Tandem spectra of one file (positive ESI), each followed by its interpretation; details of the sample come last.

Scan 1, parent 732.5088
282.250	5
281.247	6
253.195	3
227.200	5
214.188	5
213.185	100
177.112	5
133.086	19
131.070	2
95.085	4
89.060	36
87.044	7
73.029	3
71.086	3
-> C35H74NO14+; most likely C35H70O14 as [M+NH4]+. No structure assigned. Class: Fatty Acyls. Estimated probability 0.98. Elutes at 6.3 min.
Fragment ions: 87.044 C4H7O2+; 89.060 C4H9O2+; 177.112 C8H17O4+; 213.185 C13H25O2+; 227.200 C14H27O2+; 281.247 C18H33O2+
Structure candidates for C35H70O14 [M+NH4]+, most likely first: CCCCCCCCCCC(=O)OCCOCCOCCOCCOCCOCCOCCOCCOCCOCCOCCOCCO (in silico), p=19%; none of these, p=81%

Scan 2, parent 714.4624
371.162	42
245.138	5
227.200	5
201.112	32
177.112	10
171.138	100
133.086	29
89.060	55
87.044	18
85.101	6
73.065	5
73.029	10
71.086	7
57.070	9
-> Composition C34H68NO14+; not identified further. Another ion of the same compound would help confirm this. Estimated probability 0.90. Elutes at 6.0 min.
Fragment ions: 57.070 C4H9+; 71.086 C5H11+; 73.029 C3H5O2+; 73.065 C4H9O+; 85.101 C6H13+; 87.044 C4H7O2+; 89.060 C4H9O2+; 171.138 C10H19O2+; 177.112 C8H17O4+; 201.112 C10H17O4+; 227.200 C14H27O2+; 245.138 C12H21O5+; 371.162 C25H23O3+

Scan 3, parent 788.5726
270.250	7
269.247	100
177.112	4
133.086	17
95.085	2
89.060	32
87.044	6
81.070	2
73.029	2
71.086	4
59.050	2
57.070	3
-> C39H82NO14+; most likely C39H78O14 as [M+NH4]+. No structure assigned. Estimated probability 0.95. Elutes at 7.6 min.
Fragment ions: 87.044 C4H7O2+; 89.060 C4H9O2+; 177.112 C8H17O4+; 269.247 C17H33O2+
Structure candidates for C39H78O14 [M+NH4]+, most likely first: CCCCCCCCCCCCCCC(=O)OCCOCCOCCOCCOCCOCCOCCOCCOCCOCCOCCOCCO, p=44%; CC(C)CCCCCCCCCCCC(=O)OCCOCCOCCOCCOCCOCCOCCOCCOCCOCCOCCOCCO (in silico), p=3%; none of these, p=53%

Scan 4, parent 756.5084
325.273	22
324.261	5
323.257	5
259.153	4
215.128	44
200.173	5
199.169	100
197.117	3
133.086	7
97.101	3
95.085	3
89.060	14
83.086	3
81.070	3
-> C37H74NO14+; most likely C37H70O14 as [M+NH4]+. No structure assigned. Estimated probability 0.97. Elutes at 6.8 min.
Fragment ions: 89.060 C4H9O2+; 199.169 C12H23O2+; 215.128 C11H19O4+; 259.153 C13H23O5+; 323.257 C20H35O3+; 325.273 C20H37O3+

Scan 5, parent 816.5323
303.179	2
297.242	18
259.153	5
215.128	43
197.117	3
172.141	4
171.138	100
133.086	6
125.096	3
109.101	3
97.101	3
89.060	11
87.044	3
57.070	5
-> C39H78NO16+; most likely C39H74O16 as [M+NH4]+. No structure assigned. Estimated probability 0.93. Elutes at 6.2 min.
Fragment ions: 57.070 C4H9+; 89.060 C4H9O2+; 171.138 C10H19O2+; 215.128 C11H19O4+; 259.153 C13H23O5+; 297.242 C18H33O3+

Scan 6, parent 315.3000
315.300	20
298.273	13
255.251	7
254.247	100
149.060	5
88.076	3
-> C18H39N2O2+; most likely C18H38N2O2 as [M+H]+. No structure assigned. Estimated probability 0.99. Elutes at 5.8 min.
Fragment ions: 254.247 C16H32NO+ loss of C2H7NO; 298.273 C18H36NO2+ loss of NH3; 315.300 precursor
Structure candidates for C18H38N2O2 [M+H]+, most likely first: N-[2-(2-hydroxyethylamino)ethyl]tetradecanamide, CCCCCCCCCCCCCC(=O)NCCNCCO, p=30%; N-(2-aminoethyl)-N-(2-hydroxyethyl)tetradecanamide, CCCCCCCCCCCCCC(=O)N(CCN)CCO, p=7%; none of these, p=63%

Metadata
Organism: Homo sapiens
Instrument: Q Exactive
Study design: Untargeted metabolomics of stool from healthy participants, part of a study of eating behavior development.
Clinical group: healthy
Method: C18 RP-UHPLC, Q Exactive, positive mode
Material: stool
Extract: ethanol-water (9:1)
Title: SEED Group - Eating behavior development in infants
